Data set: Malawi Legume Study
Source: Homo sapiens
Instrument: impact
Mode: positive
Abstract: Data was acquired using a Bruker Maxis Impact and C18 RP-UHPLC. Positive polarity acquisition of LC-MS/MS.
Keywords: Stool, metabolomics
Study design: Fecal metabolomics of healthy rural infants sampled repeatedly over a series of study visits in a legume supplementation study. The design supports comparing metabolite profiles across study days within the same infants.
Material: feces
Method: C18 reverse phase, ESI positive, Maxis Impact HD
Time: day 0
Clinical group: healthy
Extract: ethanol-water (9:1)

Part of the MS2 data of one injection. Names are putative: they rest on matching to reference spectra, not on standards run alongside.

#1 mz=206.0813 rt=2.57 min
118.064 <17> C8H8N+ from *c1c[nH]c2ccccc12
130.065 <41> C9H8N+ indolylmethyl (quinolinium)
131.071 <12>
132.083 <9>
146.060 <10> C9H8NO+ loss of C2H4O2
160.075 <53> C10H10NO+ loss of CH2O2
170.060 <12> C11H8NO+ loss of 2 H2O
188.072 <46> C11H10NO2+ loss of H2O
189.076 <5>
206.082 <100> C11H12NO3+ (precursor)
Annotation: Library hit: Indolelactic acid; C11H11NO3; [M+H]+; O=C(O)C(O)Cc1c[nH]c2ccccc12. Stereochemistry is not determined.

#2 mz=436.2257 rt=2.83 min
120.052 <4>
147.044 <100> C9H7O2+
148.047 <6>
204.101 <71> C12H14NO2+
205.101 <4> C16H13+
218.113 <3>
221.129 <4>
274.191 <12> C16H24N3O+
275.177 <18> C16H23N2O2+
292.204 <56>
Annotation: Composition C25H30N3O4+; not identified further.

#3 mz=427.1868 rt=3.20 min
89.107 <12> C4H13N2+
133.086 <12>
145.029 <28> C9H5O2+
163.038 <20> C9H7O3+
177.057 <100>
180.139 <12> C11H18NO+
251.142 <12> C18H19O+
264.146 <13>
265.155 <73> C14H21N2O3+
427.187 <52> C23H27N2O6+ (precursor)
Annotation: Likely formula C23H26N2O6 ([M+H]+, ion C23H27N2O6+).
Possible structures for C23H26N2O6 [M+H]+ (probability): COc1cc(C=CC(=O)NCCCCNC(=O)C=Cc2ccc(O)c(O)c2)ccc1O (in silico) (9%) | COc1cc(C=CC(=O)NCCCNC(=O)C=Cc2ccc(O)c(OC)c2)ccc1O (8%) | COc1cc(C=CC(=O)NCCCCNC(=O)C=Cc2ccc(O)cc2O)ccc1O (in silico) (6%) | none of these (77%)

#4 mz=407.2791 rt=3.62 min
211.149 <15> C16H19+
307.242 <13> C23H31+
335.233 <18>
353.248 <100> C24H33O2+ loss of 3 H2O
354.253 <20>
371.256 <48> C24H35O3+ loss of 2 H2O
372.261 <23>
389.272 <23>
390.274 <16>
407.277 <22> C24H39O5+ (precursor)
Annotation: Likely formula C24H38O5 ([M+H]+, ion C24H39O5+).
Possible structures for C24H38O5 [M+H]+ (probability): 7-Ketodeoxycholic acid, CC(CCC(=O)O)C1CCC2C3C(=O)CC4CC(O)CCC4(C)C3CC(O)C12C (30%) | 3alpha,12beta-Dihydroxy-11-oxo-5beta-cholan-24-oic Acid, CC(CCC(=O)O)C1CCC2C3CCC4CC(O)CCC4(C)C3C(=O)C(O)C12C (7%) | 3alpha,6beta,7beta-Trihydroxy-5beta-chol-22-en-24-oic Acid, CC(C=CC(=O)O)C1CCC2C3C(O)C(O)C4CC(O)CCC4(C)C3CCC12C (7%) | CC(CCC(=O)O)C1CCC2C3C(O)CC4CC(O)CCC4(C)C3C(=O)CC12C (7%) | none of these (49%)

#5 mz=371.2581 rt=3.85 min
95.085 <11> C7H11+
131.087 <10> C10H11+
197.135 <13>
211.154 <14>
245.152 <12> C16H21O2+
252.192 <11>
335.229 <16>
353.249 <99> C24H33O2+ loss of H2O
354.248 <36>
371.259 <100> C24H35O3+ (precursor)
Annotation: Composition C24H35O3+; not identified further.

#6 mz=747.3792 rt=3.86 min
199.147 <4>
213.162 <4>
235.168 <4>
337.252 <5> C24H33O+
355.264 <100> C24H35O2+
356.267 <24>
357.268 <4>
373.273 <71> C24H37O3+
374.278 <23>
391.284 <10> C24H39O4+
Annotation: Composition C36H59O16+; not identified further.

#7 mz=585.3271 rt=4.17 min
213.171 <19>
255.208 <17>
337.262 <15>
355.263 <100> C24H35O2+
356.270 <53>
373.277 <96> C24H37O3+
374.279 <20>
398.910 <13>
462.205 <14>
464.223 <16>
Annotation: Composition C30H49O11+; not identified further.

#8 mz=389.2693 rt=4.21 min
193.122 <10> C12H17O2+
225.163 <10> C17H21+
227.142 <11> C16H19O+
245.154 <16> C16H21O2+
335.239 <33> C24H31O+ loss of 3 H2O
353.247 <100> C24H33O2+ loss of 2 H2O
354.252 <24>
371.257 <50> C24H35O3+ loss of H2O
372.262 <18>
389.269 <67> C24H37O4+ (precursor)
Annotation: Composition C24H37O4+; not identified further.

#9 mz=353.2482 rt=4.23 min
145.101 <14> C11H13+
183.117 <14> C14H15+
227.143 <13> C16H19O+
235.147 <17> C18H19+
245.154 <34> C16H21O2+
253.163 <13>
271.169 <35> C18H23O2+ loss of C6H10
285.186 <13> C19H25O2+ loss of C5H8
335.238 <31> C24H31O+ loss of H2O
353.249 <100> C24H33O2+ (precursor)
Annotation: Composition C24H33O2+; not identified further. May be an in-source fragment.

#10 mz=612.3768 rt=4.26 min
215.179 <12> C16H23+
321.256 <11> C24H33+
339.272 <27>
414.301 <100> C26H40NO3+
415.302 <25>
432.313 <67> C26H42NO4+
433.319 <34>
450.316 <17>
451.344 <9> C27H47O5+
610.208 <11>
Annotation: Likely formula C32H53NO10 ([M+H]+, ion C32H54NO10+).
Possible structures for C32H53NO10 [M+H]+ (probability): CC(CCC(=O)NCC(=O)O)C1CCC2C3C(O)CC4CC(OC5OC(CO)C(O)C(O)C5O)CCC4(C)C3CCC12C (in silico) (7%) | CC(CCC(=O)NCC(=O)O)C1CCC2C3CCC4CC(OC5OC(CO)C(O)C(O)C5O)CCC4(C)C3CC(O)C12C (7%) | none of these (86%)

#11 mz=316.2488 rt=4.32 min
85.028 <33> C4H5O2+
144.099 <4>
149.030 <5>
149.060 <27> C9H9O2+
150.060 <4>
233.108 <3>
257.177 <9> C14H25O4+ loss of C3H9N
274.123 <3>
314.165 <4>
316.249 <100> C17H34NO4+ (precursor)
Annotation: Composition C17H34NO4+; not identified further.

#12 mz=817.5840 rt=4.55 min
213.164 <4>
337.253 <4> C24H33O+
355.264 <100> C24H35O2+
356.268 <26>
373.275 <73> C24H37O3+
374.278 <20>
391.285 <7> C24H39O4+
799.573 <10> C48H79O9+ loss of H2O
800.577 <5>
817.585 <33> C48H81O10+ (precursor)
Annotation: Composition C48H81O10+; not identified further. Likely class: Steroids and steroid derivatives.
